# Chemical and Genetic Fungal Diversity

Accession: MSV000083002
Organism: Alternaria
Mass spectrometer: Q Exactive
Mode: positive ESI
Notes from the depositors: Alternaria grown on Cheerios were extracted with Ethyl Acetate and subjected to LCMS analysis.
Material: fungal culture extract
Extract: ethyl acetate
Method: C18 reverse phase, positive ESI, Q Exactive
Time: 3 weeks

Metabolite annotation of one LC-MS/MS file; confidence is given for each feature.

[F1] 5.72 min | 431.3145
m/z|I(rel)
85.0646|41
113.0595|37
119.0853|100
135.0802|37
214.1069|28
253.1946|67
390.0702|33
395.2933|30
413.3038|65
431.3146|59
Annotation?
Tentative composition C27H43O4+. Likely class: Steroids and steroid derivatives.
Peak assignments: m/z 85.0646 C5H9O+; m/z 113.0595 C6H9O2+; m/z 119.0853 C9H11+; m/z 135.0802 C9H11O+; m/z 253.1946 C19H25+; m/z 395.2933 C27H39O2+ (loss of 2 H2O); m/z 413.3038 C27H41O3+ (loss of H2O); m/z 431.3146 precursor

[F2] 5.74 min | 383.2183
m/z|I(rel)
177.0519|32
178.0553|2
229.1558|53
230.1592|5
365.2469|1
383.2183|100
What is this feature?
C22H32NaO4+; most likely C22H32O4 as [M+Na]+. No structure assigned. Likely class: Prenol lipids.
Peak assignments: m/z 177.0519 C8H10NaO3+; m/z 229.1558 C14H22NaO+; m/z 383.2183 precursor

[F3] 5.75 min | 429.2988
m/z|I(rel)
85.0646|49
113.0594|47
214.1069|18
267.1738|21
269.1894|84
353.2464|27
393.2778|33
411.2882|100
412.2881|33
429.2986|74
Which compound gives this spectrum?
The ion is C27H41O4+. Likely class: Steroids and steroid derivatives.
Peak assignments: m/z 85.0646 C5H9O+; m/z 113.0594 C6H9O2+; m/z 267.1738 C19H23O+; m/z 269.1894 C19H25O+; m/z 353.2464 C24H33O2+ (loss of C3H8O2); m/z 393.2778 C27H37O2+ (loss of 2 H2O); m/z 411.2882 C27H39O3+ (loss of H2O); m/z 429.2986 precursor

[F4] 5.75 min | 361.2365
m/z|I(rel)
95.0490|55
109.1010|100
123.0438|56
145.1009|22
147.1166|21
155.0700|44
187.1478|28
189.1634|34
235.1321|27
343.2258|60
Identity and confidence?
The ion is C22H33O4+. Likely class: Prenol lipids.
Peak assignments: m/z 95.0490 C6H7O+; m/z 109.1010 C8H13+; m/z 123.0438 C7H7O2+; m/z 145.1009 C11H13+; m/z 147.1166 C11H15+; m/z 155.0700 C8H11O3+; m/z 187.1478 C14H19+; m/z 189.1634 C14H21+; m/z 235.1321 C14H19O3+; m/z 343.2258 C22H31O3+ (loss of H2O)

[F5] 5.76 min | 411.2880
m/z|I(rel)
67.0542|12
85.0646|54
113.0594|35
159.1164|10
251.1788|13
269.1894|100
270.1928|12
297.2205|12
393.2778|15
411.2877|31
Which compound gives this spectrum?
The ion is C27H39O3+. Likely class: Steroids and steroid derivatives.
Peak assignments: m/z 67.0542 C5H7+; m/z 85.0646 C5H9O+; m/z 113.0594 C6H9O2+; m/z 159.1164 C12H15+; m/z 251.1788 C19H23+; m/z 269.1894 C19H25O+; m/z 297.2205 C21H29O+; m/z 393.2778 C27H37O2+ (loss of H2O); m/z 411.2877 precursor

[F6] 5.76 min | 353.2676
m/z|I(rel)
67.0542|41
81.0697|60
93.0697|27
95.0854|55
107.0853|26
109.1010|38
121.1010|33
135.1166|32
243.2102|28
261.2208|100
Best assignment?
The ion is C21H37O4+. Likely class: Fatty Acyls.
Peak assignments: m/z 67.0542 C5H7+; m/z 81.0697 C6H9+; m/z 93.0697 C7H9+; m/z 95.0854 C7H11+; m/z 107.0853 C8H11+; m/z 109.1010 C8H13+; m/z 135.1166 C10H15+; m/z 243.2102 C18H27+; m/z 261.2208 C18H29O+ (loss of C3H8O3)

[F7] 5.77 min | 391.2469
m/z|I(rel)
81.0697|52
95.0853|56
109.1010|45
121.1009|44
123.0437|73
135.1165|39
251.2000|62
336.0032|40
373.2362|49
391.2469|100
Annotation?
The ion is C23H35O5+. Likely class: Prenol lipids.
Peak assignments: m/z 81.0697 C6H9+; m/z 95.0853 C7H11+; m/z 109.1010 C8H13+; m/z 123.0437 C7H7O2+; m/z 135.1165 C10H15+; m/z 251.2000 C16H27O2+; m/z 373.2362 C23H33O4+ (loss of H2O); m/z 391.2469 precursor

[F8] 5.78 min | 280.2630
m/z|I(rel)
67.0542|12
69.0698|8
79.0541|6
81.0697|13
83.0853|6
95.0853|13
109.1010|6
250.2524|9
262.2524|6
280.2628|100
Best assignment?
The ion is C18H34NO+.
Peak assignments: m/z 67.0542 C5H7+; m/z 69.0698 C5H9+; m/z 79.0541 C6H7+; m/z 81.0697 C6H9+; m/z 83.0853 C6H11+; m/z 95.0853 C7H11+; m/z 109.1010 C8H13+; m/z 250.2524 C17H32N+ (loss of CH2O); m/z 262.2524 C18H32N+ (loss of H2O); m/z 280.2628 precursor

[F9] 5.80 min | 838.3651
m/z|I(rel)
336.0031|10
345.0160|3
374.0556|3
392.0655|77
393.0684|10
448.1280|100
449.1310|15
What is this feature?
Unassigned.

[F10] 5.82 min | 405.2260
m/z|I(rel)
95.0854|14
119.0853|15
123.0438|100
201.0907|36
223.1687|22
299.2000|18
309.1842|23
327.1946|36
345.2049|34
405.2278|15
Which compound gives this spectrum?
The ion is C23H33O6+. Likely class: Prenol lipids.
Peak assignments: m/z 95.0854 C7H11+; m/z 119.0853 C9H11+; m/z 123.0438 C7H7O2+; m/z 201.0907 C13H13O2+; m/z 223.1687 C14H23O2+; m/z 299.2000 C20H27O2+; m/z 309.1842 C21H25O2+ (loss of C2H8O4); m/z 327.1946 C21H27O3+ (loss of C2H6O3); m/z 345.2049 C21H29O4+ (loss of C2H4O2); m/z 405.2278 precursor

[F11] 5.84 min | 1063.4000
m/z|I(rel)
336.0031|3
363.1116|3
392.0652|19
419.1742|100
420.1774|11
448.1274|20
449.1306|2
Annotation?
Unassigned.

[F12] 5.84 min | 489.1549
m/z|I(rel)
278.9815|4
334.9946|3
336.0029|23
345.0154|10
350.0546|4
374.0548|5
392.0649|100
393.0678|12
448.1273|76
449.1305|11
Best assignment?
No annotation.

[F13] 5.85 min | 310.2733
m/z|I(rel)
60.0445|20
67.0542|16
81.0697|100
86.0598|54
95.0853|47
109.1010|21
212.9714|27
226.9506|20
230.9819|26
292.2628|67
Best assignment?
The ion is C19H36NO2+.
Peak assignments: m/z 60.0445 C2H6NO+; m/z 67.0542 C5H7+; m/z 81.0697 C6H9+; m/z 86.0598 C4H8NO+; m/z 95.0853 C7H11+; m/z 109.1010 C8H13+; m/z 292.2628 C19H34NO+ (loss of H2O)

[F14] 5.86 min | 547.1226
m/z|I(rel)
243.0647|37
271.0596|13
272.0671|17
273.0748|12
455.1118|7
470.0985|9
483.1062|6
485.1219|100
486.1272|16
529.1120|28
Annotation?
Tentative composition C29H23O11+.
Peak assignments: m/z 243.0647 C14H11O4+; m/z 271.0596 C15H11O5+; m/z 272.0671 C15H12O5+•; m/z 273.0748 C15H13O5+; m/z 455.1118 C27H19O7+ (loss of C2H4O4); m/z 483.1062 C28H19O8+ (loss of CH2O2 + H2O); m/z 485.1219 C28H21O8+ (loss of CH2O3); m/z 529.1120 C29H21O10+ (loss of H2O)

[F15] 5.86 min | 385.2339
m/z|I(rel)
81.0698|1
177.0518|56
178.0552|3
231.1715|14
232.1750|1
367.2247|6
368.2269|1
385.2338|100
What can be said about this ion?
C22H34NaO4+; most likely C22H34O4 as [M+Na]+. No structure assigned. Likely class: Prenol lipids.
Structure candidates for C22H34O4 [M+Na]+, most likely first: Bicycloalternarene 5, COC1CCC(=O)C(CC2C(C(C)=CCC=C(C)C)CCC2(C)O)=C1O: 0.07; Tricycloalternarene 11b, COC1CCC2=C(CC3C(C(C)CCCC(C)CO)=CCC3(C)O2)C1=O: 0.05; Tricycloalternarene 11a, COC1CCC(=O)C2=C1OC1(C)CC=C(C(C)CCCC(C)CO)C1C2: 0.03; other: 0.85
Peak assignments: m/z 177.0518 C8H10NaO3+; m/z 231.1715 C14H24NaO+; m/z 367.2247 C22H32NaO3+ (loss of H2O); m/z 385.2338 precursor

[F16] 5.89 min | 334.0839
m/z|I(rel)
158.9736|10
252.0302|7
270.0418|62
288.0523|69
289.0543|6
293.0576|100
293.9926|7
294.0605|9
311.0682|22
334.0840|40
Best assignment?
No confident match or formula.

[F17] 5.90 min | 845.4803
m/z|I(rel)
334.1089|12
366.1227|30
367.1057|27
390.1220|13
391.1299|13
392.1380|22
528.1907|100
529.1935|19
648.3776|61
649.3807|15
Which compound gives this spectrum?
Not annotated.

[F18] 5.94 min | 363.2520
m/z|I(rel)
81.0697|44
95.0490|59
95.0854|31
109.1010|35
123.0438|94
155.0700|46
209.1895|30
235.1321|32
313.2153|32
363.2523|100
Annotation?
The ion is C22H35O4+. Likely class: Prenol lipids.
Peak assignments: m/z 81.0697 C6H9+; m/z 95.0490 C6H7O+; m/z 95.0854 C7H11+; m/z 109.1010 C8H13+; m/z 123.0438 C7H7O2+; m/z 155.0700 C8H11O3+; m/z 209.1895 C14H25O+; m/z 235.1321 C14H19O3+; m/z 313.2153 C21H29O2+ (loss of CH6O2); m/z 363.2523 precursor

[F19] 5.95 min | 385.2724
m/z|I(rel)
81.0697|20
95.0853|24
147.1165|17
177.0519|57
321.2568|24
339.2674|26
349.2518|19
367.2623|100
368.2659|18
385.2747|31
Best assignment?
The ion is C25H37O3+.
Peak assignments: m/z 81.0697 C6H9+; m/z 95.0853 C7H11+; m/z 147.1165 C11H15+; m/z 321.2568 C24H33+ (loss of CH2O2 + H2O); m/z 339.2674 C24H35O+ (loss of CH2O2); m/z 349.2518 C25H33O+ (loss of 2 H2O); m/z 367.2623 C25H35O2+ (loss of H2O); m/z 385.2747 precursor

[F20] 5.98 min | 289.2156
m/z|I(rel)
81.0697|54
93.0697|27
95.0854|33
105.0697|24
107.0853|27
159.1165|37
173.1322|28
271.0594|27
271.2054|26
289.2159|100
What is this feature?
The ion is C19H29O2+.
Structure candidates for C19H28O2 [M+H]+, most likely first: Dehydroepiandrosterone, CC12CCC3C(CC=C4CC(O)CCC43C)C1CCC2=O: 0.30; CC12CCC(=O)C1C1CCC3CC(=O)CCC3(C)C1CC2: 0.07; CC12CCC3C(CCC4CC(=O)CCC43C)C1CC(=O)C2: 0.06; CC12CCC3C(CCC4CCC(=O)CC43C)C1CCC2=O: 0.05; other: 0.52
Peak assignments: m/z 81.0697 C6H9+; m/z 93.0697 C7H9+; m/z 95.0854 C7H11+; m/z 105.0697 C8H9+; m/z 107.0853 C8H11+; m/z 159.1165 C12H15+; m/z 173.1322 C13H17+; m/z 271.2054 C19H27O+ (loss of H2O); m/z 289.2159 precursor

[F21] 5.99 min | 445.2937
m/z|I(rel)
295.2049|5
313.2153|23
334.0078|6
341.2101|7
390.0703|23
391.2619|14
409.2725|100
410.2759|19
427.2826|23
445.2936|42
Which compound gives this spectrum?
The ion is C27H41O5+.
Peak assignments: m/z 295.2049 C21H27O+; m/z 313.2153 C21H29O2+; m/z 341.2101 C22H29O3+; m/z 391.2619 C27H35O2+ (loss of 3 H2O); m/z 409.2725 C27H37O3+ (loss of 2 H2O); m/z 427.2826 C27H39O4+ (loss of H2O); m/z 445.2936 precursor

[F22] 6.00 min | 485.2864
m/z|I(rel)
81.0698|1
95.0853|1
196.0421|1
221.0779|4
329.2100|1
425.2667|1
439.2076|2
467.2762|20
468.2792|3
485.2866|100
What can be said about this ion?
C27H42NaO6+; most likely C27H42O6 as [M+Na]+. No structure assigned. Likely class: Steroids and steroid derivatives.
Structure candidates for C27H42O6 [M+Na]+, most likely first: 3-dehydroecdysone, CC(C(O)CCC(C)(C)O)C1CCC2(O)C3=CC(=O)C4CC(=O)C(O)CC4(C)C3CCC12C: 0.15; Podecdysone B, CC(C)(O)CCC(O)C(C)(O)C1CC=C2C3=C(CCC21C)C1(C)CC(O)C(O)CC1C(=O)C3: 0.07; shidasterone, CC1(C)CCC(C(C)(O)C2CCC3(O)C4=CC(=O)C5CC(O)C(O)CC5(C)C4CCC23C)O1: 0.06; other: 0.72
Peak assignments: m/z 81.0698 C6H9+; m/z 95.0853 C7H11+; m/z 221.0779 C10H14NaO4+; m/z 329.2100 C21H29O3+; m/z 467.2762 C27H40NaO5+ (loss of H2O); m/z 485.2866 precursor

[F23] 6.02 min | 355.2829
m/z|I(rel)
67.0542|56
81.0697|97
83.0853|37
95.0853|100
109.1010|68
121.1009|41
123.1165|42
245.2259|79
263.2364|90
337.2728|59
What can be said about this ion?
The ion is C21H39O4+.
Peak assignments: m/z 67.0542 C5H7+; m/z 81.0697 C6H9+; m/z 83.0853 C6H11+; m/z 95.0853 C7H11+; m/z 109.1010 C8H13+; m/z 123.1165 C9H15+; m/z 245.2259 C18H29+; m/z 263.2364 C18H31O+ (loss of C3H8O3); m/z 337.2728 C21H37O3+ (loss of H2O)

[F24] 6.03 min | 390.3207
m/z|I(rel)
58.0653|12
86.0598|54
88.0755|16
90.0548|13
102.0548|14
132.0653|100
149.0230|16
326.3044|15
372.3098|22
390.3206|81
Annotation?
C21H44NO5+; most likely C21H43NO5 as [M+H]+. No structure assigned.
Peak assignments: m/z 58.0653 C3H8N+; m/z 86.0598 C4H8NO+; m/z 88.0755 C4H10NO+; m/z 90.0548 C3H8NO2+; m/z 102.0548 C4H8NO2+; m/z 132.0653 C5H10NO3+; m/z 326.3044 C20H40NO2+ (loss of CH2O2 + H2O); m/z 372.3098 C21H42NO4+ (loss of H2O); m/z 390.3206 precursor

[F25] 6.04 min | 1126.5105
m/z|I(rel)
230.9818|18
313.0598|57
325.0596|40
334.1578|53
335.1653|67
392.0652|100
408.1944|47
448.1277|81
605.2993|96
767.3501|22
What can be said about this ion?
Not annotated.

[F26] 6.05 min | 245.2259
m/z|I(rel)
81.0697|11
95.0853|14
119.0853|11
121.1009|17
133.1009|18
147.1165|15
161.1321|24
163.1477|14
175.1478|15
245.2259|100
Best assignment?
The ion is C18H29+.
Peak assignments: m/z 81.0697 C6H9+; m/z 95.0853 C7H11+; m/z 119.0853 C9H11+; m/z 133.1009 C10H13+; m/z 147.1165 C11H15+ (loss of C7H14); m/z 161.1321 C12H17+ (loss of C6H12); m/z 163.1477 C12H19+ (loss of C6H10); m/z 175.1478 C13H19+ (loss of C5H10); m/z 245.2259 precursor

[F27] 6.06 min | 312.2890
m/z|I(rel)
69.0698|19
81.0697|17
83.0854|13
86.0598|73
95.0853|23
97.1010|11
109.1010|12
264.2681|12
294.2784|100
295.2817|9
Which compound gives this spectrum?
The ion is C19H38NO2+.
Peak assignments: m/z 69.0698 C5H9+; m/z 81.0697 C6H9+; m/z 83.0854 C6H11+; m/z 86.0598 C4H8NO+; m/z 95.0853 C7H11+; m/z 97.1010 C7H13+; m/z 109.1010 C8H13+; m/z 264.2681 C18H34N+ (loss of CH4O2); m/z 294.2784 C19H36NO+ (loss of H2O)

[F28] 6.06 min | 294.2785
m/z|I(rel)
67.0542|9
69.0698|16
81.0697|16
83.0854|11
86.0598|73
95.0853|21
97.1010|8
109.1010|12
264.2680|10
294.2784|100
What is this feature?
The ion is C19H36NO+.
Peak assignments: m/z 67.0542 C5H7+; m/z 69.0698 C5H9+; m/z 81.0697 C6H9+; m/z 83.0854 C6H11+; m/z 86.0598 C4H8NO+; m/z 95.0853 C7H11+; m/z 97.1010 C7H13+; m/z 109.1010 C8H13+; m/z 264.2680 C18H34N+ (loss of CH2O); m/z 294.2784 precursor

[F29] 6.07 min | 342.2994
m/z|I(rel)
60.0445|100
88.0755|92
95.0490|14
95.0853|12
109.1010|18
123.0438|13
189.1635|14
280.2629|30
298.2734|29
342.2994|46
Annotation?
Tentative composition C20H40NO3+.
Peak assignments: m/z 60.0445 C2H6NO+; m/z 88.0755 C4H10NO+; m/z 95.0490 C6H7O+; m/z 95.0853 C7H11+; m/z 109.1010 C8H13+; m/z 123.0438 C7H7O2+; m/z 280.2629 C18H34NO+ (loss of C2H6O2); m/z 298.2734 C18H36NO2+ (loss of C2H4O); m/z 342.2994 precursor

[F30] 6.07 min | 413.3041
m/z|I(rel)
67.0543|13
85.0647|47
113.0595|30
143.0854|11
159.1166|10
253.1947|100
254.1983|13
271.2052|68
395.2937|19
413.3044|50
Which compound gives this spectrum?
The ion is C27H41O3+. Likely class: Steroids and steroid derivatives.
Peak assignments: m/z 67.0543 C5H7+; m/z 85.0647 C5H9O+; m/z 113.0595 C6H9O2+; m/z 143.0854 C11H11+; m/z 159.1166 C12H15+; m/z 253.1947 C19H25+; m/z 271.2052 C19H27O+; m/z 395.2937 C27H39O2+ (loss of H2O); m/z 413.3044 precursor
